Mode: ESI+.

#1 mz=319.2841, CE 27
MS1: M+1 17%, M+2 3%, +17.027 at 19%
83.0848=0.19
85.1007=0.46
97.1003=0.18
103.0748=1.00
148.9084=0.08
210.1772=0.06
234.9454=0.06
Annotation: Likely formula C18H38O4 ([M+H]+, ion C18H39O4+). Observed at 6.3 min.
Assigned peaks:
83.0848 C6H11+
85.1007 C6H13+
97.1003 C7H13+
103.0748 C5H11O2+
Candidates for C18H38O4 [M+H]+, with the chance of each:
1-[2-[2-(2-methoxyethoxy)ethoxy]ethoxy]undecane, CCCCCCCCCCCOCCOCCOCCOC: 0.11
none of these: 0.89

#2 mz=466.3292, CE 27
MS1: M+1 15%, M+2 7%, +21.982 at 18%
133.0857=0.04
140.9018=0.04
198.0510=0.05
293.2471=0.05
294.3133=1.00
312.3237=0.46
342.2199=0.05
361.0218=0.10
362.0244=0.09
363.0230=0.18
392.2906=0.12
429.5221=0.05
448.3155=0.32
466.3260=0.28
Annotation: Likely formula C23H48NO6P ([M+H]+, ion C23H49NO6P+). Class: Glycerophospholipids. Observed at 6.3 min.
Assigned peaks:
198.0510 C5H13NO5P+
294.3133 C20H40N+
312.3237 C20H42NO+
392.2906 C20H43NO4P+ (loss of C3H6O2)
448.3155 C23H47NO5P+ (loss of H2O)
466.3260 precursor

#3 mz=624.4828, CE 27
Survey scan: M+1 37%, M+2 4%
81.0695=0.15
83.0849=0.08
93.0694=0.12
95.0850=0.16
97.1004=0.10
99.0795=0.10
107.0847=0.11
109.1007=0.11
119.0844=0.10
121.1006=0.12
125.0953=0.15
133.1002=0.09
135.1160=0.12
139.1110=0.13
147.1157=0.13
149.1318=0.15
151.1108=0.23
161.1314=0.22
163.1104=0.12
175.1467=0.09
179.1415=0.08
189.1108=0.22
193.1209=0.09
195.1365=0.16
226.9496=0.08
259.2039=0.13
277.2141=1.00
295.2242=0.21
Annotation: Tentative composition C36H66NO7+. Observed at 6.3 min.
Assigned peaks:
81.0695 C6H9+
83.0849 C6H11+
93.0694 C7H9+
95.0850 C7H11+
97.1004 C7H13+
99.0795 C6H11O+
107.0847 C8H11+
109.1007 C8H13+
119.0844 C9H11+
121.1006 C9H13+
125.0953 C8H13O+
133.1002 C10H13+
135.1160 C10H15+
139.1110 C9H15O+
147.1157 C11H15+
149.1318 C11H17+
151.1108 C10H15O+
161.1314 C12H17+
163.1104 C11H15O+
175.1467 C13H19+
179.1415 C12H19O+
189.1108 C9H17O4+
193.1209 C12H17O2+
195.1365 C12H19O2+
259.2039 C18H27O+
277.2141 C18H29O2+
295.2242 C18H31O3+

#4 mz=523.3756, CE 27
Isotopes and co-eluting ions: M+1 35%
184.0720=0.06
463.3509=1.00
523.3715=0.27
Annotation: Likely formula C32H52O4 ([M+Na]+, ion C32H52NaO4+). Observed at 6.4 min.
Assigned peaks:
463.3509 C30H48NaO2+ (loss of C2H4O2)
523.3715 precursor

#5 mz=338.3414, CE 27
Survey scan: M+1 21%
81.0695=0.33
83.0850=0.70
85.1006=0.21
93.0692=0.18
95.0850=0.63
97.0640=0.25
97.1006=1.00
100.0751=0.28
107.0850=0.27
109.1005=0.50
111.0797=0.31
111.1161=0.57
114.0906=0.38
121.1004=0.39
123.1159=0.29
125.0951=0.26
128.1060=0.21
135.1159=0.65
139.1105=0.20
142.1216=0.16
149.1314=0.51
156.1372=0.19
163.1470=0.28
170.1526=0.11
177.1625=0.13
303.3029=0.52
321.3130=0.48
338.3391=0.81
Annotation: Composition C22H44NO+; not identified further. Class: Fatty Acyls. May be an in-source fragment. Observed at 6.4 min.
Assigned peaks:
81.0695 C6H9+
83.0850 C6H11+
85.1006 C6H13+
93.0692 C7H9+
95.0850 C7H11+
97.0640 C6H9O+
97.1006 C7H13+
100.0751 C5H10NO+
107.0850 C8H11+
109.1005 C8H13+
111.0797 C7H11O+
111.1161 C8H15+
114.0906 C6H12NO+
121.1004 C9H13+
123.1159 C9H15+
125.0951 C8H13O+
128.1060 C7H14NO+
135.1159 C10H15+
139.1105 C9H15O+
142.1216 C8H16NO+
149.1314 C11H17+
156.1372 C9H18NO+
163.1470 C12H19+
170.1526 C10H20NO+
177.1625 C13H21+
303.3029 C22H39+ (loss of H2O + NH3)
321.3130 C22H41O+ (loss of NH3)
338.3391 precursor

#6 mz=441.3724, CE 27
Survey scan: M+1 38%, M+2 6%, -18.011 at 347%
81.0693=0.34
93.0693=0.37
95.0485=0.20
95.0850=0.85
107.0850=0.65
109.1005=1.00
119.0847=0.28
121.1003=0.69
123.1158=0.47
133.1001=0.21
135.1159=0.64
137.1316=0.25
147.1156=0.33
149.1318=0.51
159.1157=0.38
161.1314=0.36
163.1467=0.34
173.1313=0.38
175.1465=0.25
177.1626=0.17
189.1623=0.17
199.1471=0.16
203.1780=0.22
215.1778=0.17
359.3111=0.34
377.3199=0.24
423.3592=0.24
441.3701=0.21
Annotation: Composition C30H49O2+; not identified further. Class: Prenol lipids. Observed at 6.4 min.
Assigned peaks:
81.0693 C6H9+
93.0693 C7H9+
95.0485 C6H7O+
95.0850 C7H11+
107.0850 C8H11+
109.1005 C8H13+
119.0847 C9H11+
121.1003 C9H13+
123.1158 C9H15+
133.1001 C10H13+
135.1159 C10H15+
137.1316 C10H17+
147.1156 C11H15+
149.1318 C11H17+
159.1157 C12H15+
161.1314 C12H17+
163.1467 C12H19+
173.1313 C13H17+
175.1465 C13H19+
177.1626 C13H21+
189.1623 C14H21+
199.1471 C15H19+
203.1780 C15H23+
215.1778 C16H23+
377.3199 C28H41+ (loss of C2H8O2)
423.3592 C30H47O+ (loss of H2O)
441.3701 precursor
Candidates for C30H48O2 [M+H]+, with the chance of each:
allobetulone, CC1(C)CCC23CCC4(C)C(CCC5C6(C)CCC(=O)C(C)(C)C6CCC54C)C2C1OC3: 0.08
Betulinaldehyde, C=C(C)C1CCC2(C=O)CCC3(C)C(CCC4C5(C)CCC(O)C(C)(C)C5CCC43C)C12: 0.04
CC1(C)CCC23CCC4(C)C(CCC5C6(C)C(=O)CCC(C)(C)C6CCC54C)C2C1OC3: 0.04
C=C(C=O)C1CCC2(C)CCC3(C)C(CCC4C5(C)CCC(O)C(C)(C)C5CCC43C)C12: 0.03
none of these: 0.81

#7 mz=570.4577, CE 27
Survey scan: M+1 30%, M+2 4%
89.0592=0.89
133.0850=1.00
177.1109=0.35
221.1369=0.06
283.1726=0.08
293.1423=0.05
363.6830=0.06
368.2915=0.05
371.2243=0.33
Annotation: Likely formula C29H60O9 ([M+NH4]+, ion C29H64NO9+). Class: Organooxygen compounds. Observed at 6.4 min.
Assigned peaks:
89.0592 C4H9O2+
133.0850 C6H13O3+
177.1109 C8H17O4+
221.1369 C10H21O5+
283.1726 C12H27O7+
371.2243 C16H35O9+
Candidates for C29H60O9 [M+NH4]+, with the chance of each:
CCCCCCCCCCCC(C)OCCOCCOCCOCCOCCOCCOCCOCCO: 0.26
CCCCCCCCCCCCCOCCOCCOCCOCCOCCOCCOCCOCCO: 0.14
CCCCCCCCCCC(CC)OCCOCCOCCOCCOCCOCCOCCOCCO (in silico): 0.04
CCCCCCC(CCCCCC)OCCOCCOCCOCCOCCOCCOCCOCCO (in silico): 0.03
none of these: 0.53

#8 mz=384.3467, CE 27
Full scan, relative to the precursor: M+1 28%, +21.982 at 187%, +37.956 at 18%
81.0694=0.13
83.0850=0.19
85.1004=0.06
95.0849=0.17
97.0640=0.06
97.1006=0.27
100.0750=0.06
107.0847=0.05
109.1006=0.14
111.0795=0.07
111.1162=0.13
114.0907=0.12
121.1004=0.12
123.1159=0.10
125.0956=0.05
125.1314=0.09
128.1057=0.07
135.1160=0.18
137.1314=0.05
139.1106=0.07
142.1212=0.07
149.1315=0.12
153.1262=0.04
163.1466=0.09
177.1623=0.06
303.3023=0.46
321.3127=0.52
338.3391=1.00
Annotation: Likely formula C23H45NO3 ([M+H]+, ion C23H46NO3+). Observed at 6.4 min.
Assigned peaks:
81.0694 C6H9+
83.0850 C6H11+
85.1004 C6H13+
95.0849 C7H11+
97.0640 C6H9O+
97.1006 C7H13+
100.0750 C5H10NO+
107.0847 C8H11+
109.1006 C8H13+
111.0795 C7H11O+
111.1162 C8H15+
114.0907 C6H12NO+
121.1004 C9H13+
123.1159 C9H15+
125.0956 C8H13O+
125.1314 C9H17+
128.1057 C7H14NO+
135.1160 C10H15+
137.1314 C10H17+
139.1106 C9H15O+
142.1212 C8H16NO+
149.1315 C11H17+
153.1262 C10H17O+
163.1466 C12H19+
177.1623 C13H21+
303.3023 C22H39+ (loss of CH7NO3)
321.3127 C22H41O+ (loss of CH5NO2)
338.3391 C22H44NO+ (loss of CH2O2)
Candidates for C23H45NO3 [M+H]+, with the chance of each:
23-amino-23-oxotricosanoic acid, NC(=O)CCCCCCCCCCCCCCCCCCCCCC(=O)O: 0.13
none of these: 0.87

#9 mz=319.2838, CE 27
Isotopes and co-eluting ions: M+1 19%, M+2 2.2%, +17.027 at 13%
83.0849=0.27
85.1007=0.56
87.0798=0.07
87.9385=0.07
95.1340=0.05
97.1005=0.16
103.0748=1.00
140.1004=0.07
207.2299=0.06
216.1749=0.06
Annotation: Likely formula C18H38O4 ([M+H]+, ion C18H39O4+). Class: Organooxygen compounds. Observed at 6.5 min.
Assigned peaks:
83.0849 C6H11+
85.1007 C6H13+
87.0798 C5H11O+
97.1005 C7H13+
103.0748 C5H11O2+
Candidates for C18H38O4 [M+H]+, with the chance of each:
1-[2-[2-(2-methoxyethoxy)ethoxy]ethoxy]undecane, CCCCCCCCCCCOCCOCCOCCOC: 0.11
none of these: 0.89

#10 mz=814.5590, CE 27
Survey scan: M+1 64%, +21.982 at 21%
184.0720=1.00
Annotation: Composition C44H81NO10P+; not identified further. Class: Glycerophospholipids. Observed at 6.5 min.
Assigned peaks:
184.0720 C5H15NO4P+
Candidates, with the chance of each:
p-isopgf2-pc, CCCCCCCCCCCCCCCC(=O)OCC(COP(=O)([O-])OCC[N+](C)(C)C)OC(=O)CCCC=CCC1C(O)CC(O)C1C=CC(O)CCCCC as [M+H-H2O]+: 0.16
CCCCCCCCCCCCCCC=COCC(COP(=O)([O-])OCC[N+](C)(C)C)OC(=O)CCCC=CCC1C(O)CC(=O)C1C=CC(O)CCCCC as [M+H]+: 0.06
CCC=CCC(O)C=CC1C2CC(OO2)C1CC=CCCCC(=O)OC(COCCCCCCCCCCCCCCCC)COP(=O)([O-])OCC[N+](C)(C)C as [M+H]+: 0.05
none of these: 0.73

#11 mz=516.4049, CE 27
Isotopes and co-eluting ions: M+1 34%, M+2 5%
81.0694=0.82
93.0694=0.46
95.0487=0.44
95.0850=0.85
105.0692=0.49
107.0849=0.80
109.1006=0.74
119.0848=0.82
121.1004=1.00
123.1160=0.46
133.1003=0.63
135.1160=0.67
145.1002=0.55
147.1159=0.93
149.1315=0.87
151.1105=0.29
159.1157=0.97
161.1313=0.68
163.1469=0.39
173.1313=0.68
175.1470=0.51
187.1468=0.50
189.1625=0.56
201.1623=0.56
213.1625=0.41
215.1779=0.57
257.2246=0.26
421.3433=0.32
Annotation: Likely formula C32H50O4 ([M+NH4]+, ion C32H54NO4+). Observed at 6.5 min.
Assigned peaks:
81.0694 C6H9+
93.0694 C7H9+
95.0487 C6H7O+
95.0850 C7H11+
105.0692 C8H9+
107.0849 C8H11+
109.1006 C8H13+
119.0848 C9H11+
121.1004 C9H13+
123.1160 C9H15+
133.1003 C10H13+
135.1160 C10H15+
145.1002 C11H13+
147.1159 C11H15+
149.1315 C11H17+
151.1105 C10H15O+
159.1157 C12H15+
161.1313 C12H17+
163.1469 C12H19+
173.1313 C13H17+
175.1470 C13H19+
187.1468 C14H19+
189.1625 C14H21+
201.1623 C15H21+
213.1625 C16H21+
215.1779 C16H23+
257.2246 C19H29+
421.3433 C30H45O+ (loss of C2H9NO3)

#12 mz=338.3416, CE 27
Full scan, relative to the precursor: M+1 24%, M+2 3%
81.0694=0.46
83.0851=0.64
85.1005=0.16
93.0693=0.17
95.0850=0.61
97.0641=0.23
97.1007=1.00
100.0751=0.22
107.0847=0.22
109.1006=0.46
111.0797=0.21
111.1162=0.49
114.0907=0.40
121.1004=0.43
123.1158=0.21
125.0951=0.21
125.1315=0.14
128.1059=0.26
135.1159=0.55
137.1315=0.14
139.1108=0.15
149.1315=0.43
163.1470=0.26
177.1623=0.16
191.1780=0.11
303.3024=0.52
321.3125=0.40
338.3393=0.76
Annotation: Composition C22H44NO+; not identified further. Class: Fatty Acyls. May be an in-source fragment. Observed at 6.5 min.
Assigned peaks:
81.0694 C6H9+
83.0851 C6H11+
85.1005 C6H13+
93.0693 C7H9+
95.0850 C7H11+
97.0641 C6H9O+
97.1007 C7H13+
100.0751 C5H10NO+
107.0847 C8H11+
109.1006 C8H13+
111.0797 C7H11O+
111.1162 C8H15+
114.0907 C6H12NO+
121.1004 C9H13+
123.1158 C9H15+
125.0951 C8H13O+
125.1315 C9H17+
128.1059 C7H14NO+
135.1159 C10H15+
137.1315 C10H17+
139.1108 C9H15O+
149.1315 C11H17+
163.1470 C12H19+
177.1623 C13H21+
303.3024 C22H39+ (loss of H2O + NH3)
321.3125 C22H41O+ (loss of NH3)
338.3393 precursor

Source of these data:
Source: Helicoverpa armigera
Instrument: Thermo Fusion Tribrid Orbitrap
Treatment: artificial diet (control)
Time: late response (48 h)
Method: positive mode
Material: whole larvae
Medium: artificial diet
Sample metadata: sample source: Late
Project: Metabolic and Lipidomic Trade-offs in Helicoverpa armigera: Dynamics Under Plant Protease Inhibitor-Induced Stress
